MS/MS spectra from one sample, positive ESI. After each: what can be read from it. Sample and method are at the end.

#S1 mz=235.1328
105.0703 491 C8H9+
119.0858 689 C9H11+
133.1013 486 C10H13+
161.0961 654 C11H13O+ (loss of C3H6O2)
175.0754 505 C11H11O2+ (loss of C3H8O)
175.1117 698 C12H15O+ (loss of C2H4O2)
189.1274 784 C13H17O+ (loss of CH2O2)
217.1225 700 C14H17O2+ (loss of H2O)
217.1580 403
235.1321 999 C14H19O3+ precursor
Annotation?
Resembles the [M+H]+ spectrum of Damsin (C=C1C(=O)OC2C1CCC(C)C1CCC(=O)C12C, m/z 249.1485); the precursor differs by -CH2. (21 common, 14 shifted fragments) Likely C14H18O3, observed as [M+H]+. Reads as one CH2 fewer (demethylated form or lower homolog). The scaffold is a hypothesis. It comes off at 7.9 min.

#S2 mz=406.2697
86.0970 874 C5H12N+
120.0810 999 C8H10N+
146.1175 234 C7H16NO2+
180.1019 137 C10H14NO2+
199.1805 174 C11H23N2O+
227.1753 50 C12H23N2O2+
233.1648 538 C14H21N2O+
261.1597 133 C15H21N2O2+
Annotation?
C22H36N3O4+; most likely C22H35N3O4 as [M+H]+. No structure assigned. Class: Polypeptides. (p = 0.97). It comes off at 6.7 min.

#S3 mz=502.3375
95.0860 276 C7H11+
105.0703 235 C8H9+
119.0858 419 C9H11+
123.0807 445 C8H11O+
137.0961 280 C9H13O+
141.0911 587 C8H13O2+
147.0805 243 C10H11O+
165.0910 491 C10H13O2+
183.1017 743 C10H15O3+
201.1120 999 C10H17O4+
What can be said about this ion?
Composition C26H48NO8+; not identified further. (p = 0.95). It comes off at 7.3 min.

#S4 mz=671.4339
86.0970 959 C5H12N+
146.1176 289 C7H16NO2+
157.1336 789 C8H17N2O+
185.1285 999 C9H17N2O2+
201.1234 379 C9H17N2O3+
215.1391 921 C10H19N2O3+
229.1183 572 C10H17N2O4+
243.1339 582 C11H19N2O4+
314.1711 543 C14H24N3O5+
413.2394 428 C19H33N4O6+
What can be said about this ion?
C32H59N6O9+; most likely C32H58N6O9 as [M+H]+. No structure assigned. (p = 0.99). It comes off at 7.2 min.

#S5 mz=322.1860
83.0497 621 C5H7O+
87.0446 431 C4H7O2+
101.0601 999 C5H9O2+
115.0756 741 C6H11O2+
119.0704 417 C5H11O3+
133.0859 116 C6H13O3+
169.0858 156 C9H13O3+
187.0964 100 C9H15O4+
201.1120 127 C10H17O4+
219.1226 120 C10H19O5+
Which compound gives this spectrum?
C14H28NO7+; most likely C14H24O7 as [M+NH4]+. No structure assigned. Class: Carboxylic acids and derivatives. (p = 0.98). It comes off at 7.0 min.
Structure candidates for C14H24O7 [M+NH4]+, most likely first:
- 14% COC(=O)CC(C)OC(=O)CC(C)OC(=O)CC(C)OC
- 3% CCC(CC(=O)OC(C)CC(=O)OC)OC(=O)CC(C)O (in silico)
- 83% not listed

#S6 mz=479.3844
86.0970 41
128.1071 38 C7H14NO+
319.2415 32
337.2525 37
408.3259 136 C28H42NO+ (loss of H9NO3)
425.3526 225 C28H45N2O+ (loss of 3 H2O)
426.3362 23 C28H44NO2+ (loss of 2 H2O + NH3)
443.3631 158 C28H47N2O2+ (loss of 2 H2O)
461.3736 120 C28H49N2O3+ (loss of H2O)
479.3843 999 C28H51N2O4+ precursor
Best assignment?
Tentative: Putrescine-CA (C28H50N2O4, [M+H]+), CC(CCC(=O)NCCCCN)C1CCC2C3C(O)CC4CC(O)CCC4(C)C3CC(O)C12C, or a close isomer. It comes off at 6.8 min.

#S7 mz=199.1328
93.0704 161 C7H9+
107.0859 273 C8H11+ (loss of C3H8O3)
111.0444 999 C6H7O2+ (loss of C5H12O)
125.0599 236 C7H9O2+ (loss of C4H10O)
135.0805 166 C9H11O+ (loss of C2H8O2)
135.1169 248 C10H15+ (loss of CH2O2 + H2O)
145.1012 224 C11H13+ (loss of 3 H2O)
158.1539 362
163.1117 278 C11H15O+ (loss of 2 H2O)
181.1223 378 C11H17O2+ (loss of H2O)
Annotation?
C11H19O3+; most likely C11H18O3 as [M+H]+. No structure assigned. (p = 0.94). It comes off at 8.0 min.

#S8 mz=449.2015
86.0970 112
87.0447 950 C4H7O2+
93.0704 65 C7H9+
105.0551 184 C4H9O3+
109.0652 66 C7H9O+
155.0703 999 C8H11O3+
173.0811 340 C8H13O4+
191.0916 199 C8H15O5+
259.1174 227 C12H19O6+
277.1281 65 C12H21O7+
Best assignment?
Formula only (level 4): C20H32O11, [M+H]+. It comes off at 7.1 min.

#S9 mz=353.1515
98.0605 83 C5H8NO+
104.0532 172 C4H10NS+
120.0810 999 C8H10N+
121.0650 70 C8H9O+
146.0634 104 C6H12NOS+
163.0753 55 C10H11O2+
180.1019 733 C10H14NO2+
353.1553 44 C17H25N2O4S+ precursor
Best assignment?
C17H25N2O4S+; most likely C17H24N2O4S as [M+H]+. No structure assigned. Class: Carboxylic acids and derivatives. (p = 0.94). It comes off at 6.7 min.
Structure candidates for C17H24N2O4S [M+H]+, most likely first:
- 23% COC(=O)C(Cc1ccccc1)NC(=O)C(CCSC)NC(C)=O (in silico)
- 77% not listed

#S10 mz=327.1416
81.0705 32 C6H9+
93.0704 66 C7H9+
107.0859 35 C8H11+
109.0651 43 C7H9O+
123.0806 108 C8H11O+
161.1074 32
213.0733 143 C8H14NaO5+
223.0941 430 C10H16NaO4+
227.0887 114 C9H16NaO5+
327.1413 999 C14H24NaO7+ precursor
Annotation?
C14H24NaO7+; most likely C14H24O7 as [M+Na]+. No structure assigned. Another ion of the same compound would help confirm this. (p = 0.90). It comes off at 6.9 min.

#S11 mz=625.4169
86.0970 323 C5H12N+
100.1125 101 C6H14N+
120.0810 79 C8H10N+
170.1175 67 C9H16NO2+
210.1125 999 C11H16NO3+
249.1598 64 C14H21N2O2+
267.1704 83 C14H23N2O3+
285.1807 63 C14H25N2O4+
607.4078 101 C32H55N4O7+ (loss of H2O)
625.4143 98 C32H57N4O8+ precursor
Best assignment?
C32H57N4O8+; most likely C32H56N4O8 as [M+H]+. No structure assigned. (p = 0.79). It comes off at 6.6 min.

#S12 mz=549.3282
86.0970 584 C5H12N+
116.0709 291 C5H10NO2+
120.0810 999 C8H10N+
146.1176 415 C7H16NO2+
211.1441 415 C11H19N2O2+
229.1547 829 C11H21N2O3+
239.1390 240 C12H19N2O3+
257.1495 377 C12H21N2O4+
263.1392 169 C14H19N2O3+
293.1859 496 C16H25N2O3+
What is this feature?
C28H45N4O7+; most likely C28H44N4O7 as [M+H]+. No structure assigned. Class: Polypeptides. (p = 0.91). It comes off at 7.1 min.

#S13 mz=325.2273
84.0813 146 C5H10N+
86.0969 999 C5H12N+
91.0547 638 C7H7+ benzyl/tropylium
233.1647 432 C14H21N2O+ (loss of C7H8)
325.2270 408 C21H29N2O+ precursor
Identity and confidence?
Putatively Denatonium (C21H29N2O, [M]+): c1cccc(C[N+](CC)(CC)CC(=O)Nc2c(C)cccc2C)c1. (Organic acids and derivatives / Carboxylic acids and derivatives). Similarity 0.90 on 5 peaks. It comes off at 6.6 min.

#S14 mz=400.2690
79.0548 775 C6H7+
81.0705 851 C6H9+
91.0547 829 C7H7+
93.0704 881 C7H9+
95.0860 628 C7H11+
105.0702 999 C8H9+
109.0651 598 C7H9O+
119.0857 743 C9H11+
131.0856 674 C10H11+
133.1012 693 C10H13+
Best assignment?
C21H38NO6+; most likely C21H34O6 as [M+NH4]+. No structure assigned. (p = 0.97). It comes off at 7.9 min.

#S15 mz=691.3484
86.0970 93 C5H12N+
104.0533 999 C4H10NS+
120.0810 100 C8H10N+
201.1234 624 C9H17N2O3+
217.1009 53
245.0953 572 C10H17N2O3S+
316.1688 130 C14H26N3O3S+
344.1640 532
348.1918 90 C18H26N3O4+
What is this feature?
Composition C33H51N6O8S+; not identified further. Class: Carboxylic acids and derivatives. (p = 0.94). It comes off at 6.7 min.

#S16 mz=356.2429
79.0548 451 C6H7+
91.0547 491 C7H7+
93.0703 435 C7H9+
105.0702 762 C8H9+
117.0701 556 C9H9+
119.0857 434 C9H11+
129.0700 483 C10H9+
131.0856 999 C10H11+
145.1012 619 C11H13+
155.0855 441 C12H11+
Which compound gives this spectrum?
Composition C19H34NO5+; not identified further. (p = 0.99). It comes off at 7.7 min.

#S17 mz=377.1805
87.0446 999 C4H7O2+
101.0602 614 C5H9O2+
119.0706 528 C5H11O3+
155.0703 572 C8H11O3+
173.0810 220 C8H13O4+
173.0961 51 C12H13O+
187.0966 84 C9H15O4+
191.0914 43 C8H15O5+
205.1070 191 C9H17O5+
259.1169 42 C12H19O6+
Identity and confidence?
Ion formula probably C17H29O9+. (p = 0.89). It comes off at 7.4 min.

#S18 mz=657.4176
86.0970 999 C5H12N+
116.0709 223 C5H10NO2+
146.1176 252 C7H16NO2+
157.1337 170 C8H17N2O+
185.1648 262 C10H21N2O+
213.1598 217 C11H21N2O2+
215.1391 170 C10H19N2O3+
243.1339 199 C11H19N2O4+
300.1553 206 C13H22N3O5+
399.2238 222 C18H31N4O6+
What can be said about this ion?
C31H57N6O9+; most likely C31H56N6O9 as [M+H]+. No structure assigned. (p = 0.92). It comes off at 6.8 min.

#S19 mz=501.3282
86.0970 999 C5H12N+
102.0553 59 C4H8NO2+
116.0709 144 C5H10NO2+
146.1176 342 C7H16NO2+
170.1176 103 C9H16NO2+
183.1129 399 C9H15N2O2+
215.1391 842 C10H19N2O3+
243.1340 772 C11H19N2O4+
259.2017 276 C13H27N2O3+
356.2186 76 C17H30N3O5+
What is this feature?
C24H45N4O7+; most likely C24H44N4O7 as [M+H]+. No structure assigned. Class: Polypeptides. (p = 0.93). It comes off at 6.7 min.

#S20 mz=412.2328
219.1013 265 C13H15O3+
245.1167 308
259.1328 474
261.1125 362
287.1277 668
303.1588 616 C18H23O4+
305.1382 295
319.1539 823 C18H23O5+ (loss of C3H11NO2)
345.1695 999 C20H25O5+ (loss of CH9NO2)
377.1971 568 C21H29O6+ (loss of H2O + NH3)
What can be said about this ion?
Composition C21H34NO7+; not identified further. (p = 0.94). It comes off at 6.9 min.

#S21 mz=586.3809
86.0970 872 C5H12N+
116.0708 440 C5H10NO2+
146.1175 380 C7H16NO2+
171.1491 716 C9H19N2O+
199.1441 694 C10H19N2O2+
201.1233 213 C9H17N2O3+
215.1390 712 C10H19N2O3+
229.1185 327 C10H17N2O4+
243.1339 311 C11H19N2O4+
328.1864 999 C15H26N3O5+
Annotation?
C28H52N5O8+; most likely C28H51N5O8 as [M+H]+. No structure assigned. Class: Carboxylic acids and derivatives. (p = 0.97). It comes off at 6.6 min.

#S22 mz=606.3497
84.0450 183 C4H6NO+
86.0970 282 C5H12N+
116.0709 999 C5H10NO2+
120.0810 225 C8H10N+
143.1179 210 C7H15N2O+
171.1127 124 C8H15N2O2+
180.1019 243 C10H14NO2+
211.1441 124 C11H19N2O2+
229.1546 212 C11H21N2O3+
314.1708 505 C14H24N3O5+
What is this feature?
C30H48N5O8+; most likely C30H47N5O8 as [M+H]+. No structure assigned. Class: Polypeptides. (p = 0.97). It comes off at 6.6 min.

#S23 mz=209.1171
91.0547 232 C7H7+
93.0704 267 C7H9+
105.0702 206 C8H9+
107.0858 662 C8H11+
121.1013 289 C9H13+ (loss of C3H4O3)
131.0856 381 C10H11+ (loss of C2H6O3)
135.0805 537 C9H11O+ (loss of C3H6O2)
149.0961 999 C10H13O+ (loss of C2H4O2)
177.0909 448 C11H13O2+ (loss of CH4O)
209.1168 211 C12H17O3+ precursor
What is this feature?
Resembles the [M+H]+ spectrum of Methyl jasmonate (CCC=CCC1C(=O)CCC1CC(=O)OC, m/z 225.1485); the precursor differs by -CH4. 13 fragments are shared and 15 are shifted. Likely C12H16O3, observed as [M+H]+. The link is tentative. It comes off at 8.0 min.

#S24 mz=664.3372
84.0450 274 C4H6NO+
86.0970 255 C5H12N+
104.0533 534 C4H10NS+
116.0709 845 C5H10NO2+
180.1020 341 C10H14NO2+
201.1059 235 C9H17N2OS+
213.1235 596 C10H17N2O3+
241.1183 705 C11H17N2O4+
354.2029 324 C17H28N3O5+
372.1587 999 C16H26N3O5S+
Identity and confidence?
C32H50N5O8S+; most likely C32H49N5O8S as [M+H]+. No structure assigned. Class: Polypeptides. (p = 0.96). It comes off at 7.0 min.

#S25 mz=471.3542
86.0970 999 C5H12N+
146.1175 330 C7H16NO2+
185.1648 488 C10H21N2O+
199.1804 78 C11H23N2O+
213.1597 463 C11H21N2O2+
227.1752 57 C12H23N2O2+
259.2015 383 C13H27N2O3+
326.2436 72 C17H32N3O3+
Best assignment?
C24H47N4O5+; most likely C24H46N4O5 as [M+H]+. No structure assigned. Class: Polypeptides. (p = 0.95). It comes off at 6.7 min.

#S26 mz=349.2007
79.0549 541 C6H7+
81.0705 658 C6H9+
93.0704 699 C7H9+
105.0702 541 C8H9+
109.0651 670 C7H9O+
121.1014 539 C9H13+
135.0805 477 C9H11O+
149.0961 581 C10H13O+
167.1066 999
349.1994 864 C20H29O5+ precursor
Annotation?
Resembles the [M+H]+ spectrum of 7-hydroxy-1,4a-dimethyl-9-oxo-7-propan-2-yl-2,3,4,4b,5,6,10,10a-octahydrophenanthrene-1-carboxylic acid (CC(C)C1(O)C=C2C(=O)CC3C(C)(C(=O)O)CCCC3(C)C2CC1, m/z 335.2217); the precursor differs by +O -H2. (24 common, 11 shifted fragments) So [M+H]+ of C20H28O5. Treat the relationship as a lead only. It comes off at 7.3 min.

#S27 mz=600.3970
86.0970 965 C5H12N+
146.1176 277 C7H16NO2+
169.0972 213 C8H13N2O2+
185.1649 331 C10H21N2O+
201.1234 309 C9H17N2O3+
213.1598 324 C11H21N2O2+
215.1391 999 C10H19N2O3+
229.1184 699 C10H17N2O4+
243.1340 642 C11H19N2O4+
342.2025 708 C16H28N3O5+
Best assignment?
C29H54N5O8+; most likely C29H53N5O8 as [M+H]+. No structure assigned. (p = 0.99). It comes off at 7.2 min.

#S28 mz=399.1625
93.0704 28 C7H9+
105.0703 26 C8H9+
121.0650 31 C8H9O+
149.0961 27 C10H13O+
195.0629 84 C8H12NaO4+
209.0784 321 C9H14NaO4+
213.0733 291 C8H14NaO5+
295.1151 397 C13H20NaO6+
299.1100 155 C12H20NaO7+
399.1626 999 C17H28NaO9+ precursor
Which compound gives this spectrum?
C17H28NaO9+; most likely C17H28O9 as [M+Na]+. No structure assigned. Class: Carboxylic acids and derivatives. (p = 0.99). It comes off at 7.5 min.
Structure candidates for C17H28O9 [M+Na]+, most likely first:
- 15% COC(=O)CC(C)OC(=O)CC(C)OC(=O)CC(C)OC(=O)CC(C)O (in silico)
- 85% not listed

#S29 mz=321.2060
79.0548 905 C6H7+
81.0705 999 C6H9+
91.0547 746 C7H7+
93.0704 974 C7H9+
95.0497 678 C6H7O+
105.0703 804 C8H9+
109.0651 884 C7H9O+
119.0857 793 C9H11+
135.0805 705 C9H11O+
303.1591 666
Which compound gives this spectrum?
Composition C19H29O4+; not identified further. (p = 1.00). It comes off at 7.0 min.

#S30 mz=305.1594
83.0497 581 C5H7O+
87.0446 473 C4H7O2+
101.0601 999 C5H9O2+
105.0550 55 C4H9O3+
115.0756 506 C6H11O2+
119.0705 393 C5H11O3+
133.0860 51 C6H13O3+
155.0703 47 C8H11O3+
169.0860 55 C9H13O3+
287.1640 45
Annotation?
C14H25O7+; most likely C14H24O7 as [M+H]+. No structure assigned. (p = 0.99). It comes off at 7.0 min.

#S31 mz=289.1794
105.0702 407 C8H9+
107.0495 370 C7H7O+
107.0859 487 C8H11+
109.0651 464 C7H9O+
119.0857 410 C9H11+
131.0856 421 C10H11+
149.0597 647
167.1066 451
271.1694 479 C18H23O2+ (loss of H2O)
289.1799 999 C18H25O3+ precursor
Which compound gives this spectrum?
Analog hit: 8-[3-oxo-2-[(E)-pent-2-enyl]cyclopenten-1-yl]octanoic acid | CCC=CCC1=C(CCCCCCCC(=O)O)CCC1=O | [M+H]+ | delta -4.0313 | -H4. (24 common, 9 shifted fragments) Formula C18H24O3, [M+H]+. Treat the relationship as a lead only. It comes off at 8.0 min.

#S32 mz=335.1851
79.0548 353 C6H7+
93.0704 429 C7H9+
95.0860 330 C7H11+
105.0703 396 C8H9+
107.0859 382 C8H11+
109.0651 616 C7H9O+
135.1168 384 C10H15+
153.1273 999 C10H17O+
210.1489 747
335.1840 635 C19H27O5+ precursor
Identity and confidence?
Composition C19H27O5+; not identified further. (p = 0.99). It comes off at 7.0 min.

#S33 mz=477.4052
81.0705 49 C6H9+
84.0814 45 C5H10N+
86.0970 321 C5H12N+
93.0704 40 C7H9+
103.1234 54 C5H15N2+
105.0702 47 C8H9+
109.0652 47 C7H9O+
441.3842 302 C29H49N2O+ (loss of 2 H2O)
459.3947 532 C29H51N2O2+ (loss of H2O)
477.4051 999 C29H53N2O3+ precursor
What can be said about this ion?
C29H53N2O3+; most likely C29H52N2O3 as [M+H]+. No structure assigned. Class: Steroids and steroid derivatives. (p = 0.93). It comes off at 7.8 min.
Structure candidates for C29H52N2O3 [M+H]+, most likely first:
- 19% CC(CCC(=O)NCCCCCN)C1CCC2C3CC(O)C4CC(O)CCC4(C)C3CCC12C (in silico)
- 81% not listed

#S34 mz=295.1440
91.0547 213 C7H7+
132.0808 46 C9H10N+
159.0917 517 C10H11N2+
160.0756 999 C10H10NO+
177.1022 543 C10H13N2O+
277.1335 86 C18H17N2O+ (loss of H2O)
295.1453 247 C18H19N2O2+ precursor
Identity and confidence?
C18H19N2O2+; most likely C18H18N2O2 as [M+H]+. No structure assigned. (p = 0.98). It comes off at 6.6 min.
Structure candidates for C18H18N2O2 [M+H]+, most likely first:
- 6% O=C(Cc1ccccc1)NCCc1c[nH]c2ccc(O)cc12 (in silico)
- 4% N-[2-(2-oxo-1,3-dihydroindol-3-yl)ethyl]-2-phenylacetamide, O=C(Cc1ccccc1)NCCC1C(=O)Nc2ccccc21
- 90% not listed

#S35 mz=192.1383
105.0702 999 C8H9+ (loss of C4H9NO)
122.0966 568 C8H12N+ (loss of C4H6O)
192.1380 123 C12H18NO+ precursor
Which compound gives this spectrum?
C12H18NO+; most likely C12H17NO as [M+H]+. No structure assigned. (p = 0.98). It comes off at 6.8 min.
Structure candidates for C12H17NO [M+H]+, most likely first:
- 12% N-Phenethylisobutyramide, CC(C)C(=O)NCCc1ccccc1
- 5% C4 0 N-Acyl 2-phenylethylamine, CCCC(=O)NCCc1ccccc1
- 83% not listed

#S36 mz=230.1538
119.0857 94 C9H11+
133.0648 81 C9H9O+ (loss of C6H11N)
145.1012 246 C11H13+ (loss of C4H7NO)
147.1168 380 C11H15+ (loss of C4H5NO)
156.0934 63
171.1167 114 C13H15+ (loss of C2H5NO)
189.1273 912 C13H17O+ (loss of C2H3N)
195.1380 53
202.0860 44
230.1539 999 C15H20NO+ precursor
Identity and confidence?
Composition C15H20NO+; not identified further. (p = 0.98). It comes off at 7.1 min.

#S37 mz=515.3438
86.0970 999 C5H12N+
116.0709 302 C5H10NO2+
146.1176 386 C7H16NO2+
184.1333 146 C10H18NO2+
197.1286 201 C10H17N2O2+
211.1441 299 C11H19N2O2+
229.1547 998 C11H21N2O3+
239.1390 194 C12H19N2O3+
257.1496 692 C12H21N2O4+
259.2016 419 C13H27N2O3+
Best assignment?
C25H47N4O7+; most likely C25H46N4O7 as [M+H]+. No structure assigned. Class: Polypeptides. (p = 0.98). It comes off at 6.8 min.

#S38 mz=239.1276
93.0704 135 C7H9+
105.0703 112 C8H9+
107.0859 270 C8H11+
119.0857 94 C9H11+
121.0650 95 C8H9O+
133.1012 350 C10H13+
135.1169 224 C10H15+
161.0960 391 C11H13O+ (loss of C2H6O3)
179.1066 999 C11H15O2+ (loss of C2H4O2)
239.1266 149 C13H19O4+ precursor
Which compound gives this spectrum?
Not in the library, but it fragments like Loliolide (CC1(C)CC(O)CC2(C)OC(=O)C=C12) offset by +42.0106 = +C2H2O. 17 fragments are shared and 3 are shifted. So [M+H]+ of C13H18O4. Likely change: an acetyl group added. The scaffold is a hypothesis. It comes off at 7.1 min.

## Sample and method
Source given for the study: environmental samples
MS platform: Q Exactive
Run details: extract: PPL solid-phase extraction; method: positive mode; material: seawater dissolved organic matter
Data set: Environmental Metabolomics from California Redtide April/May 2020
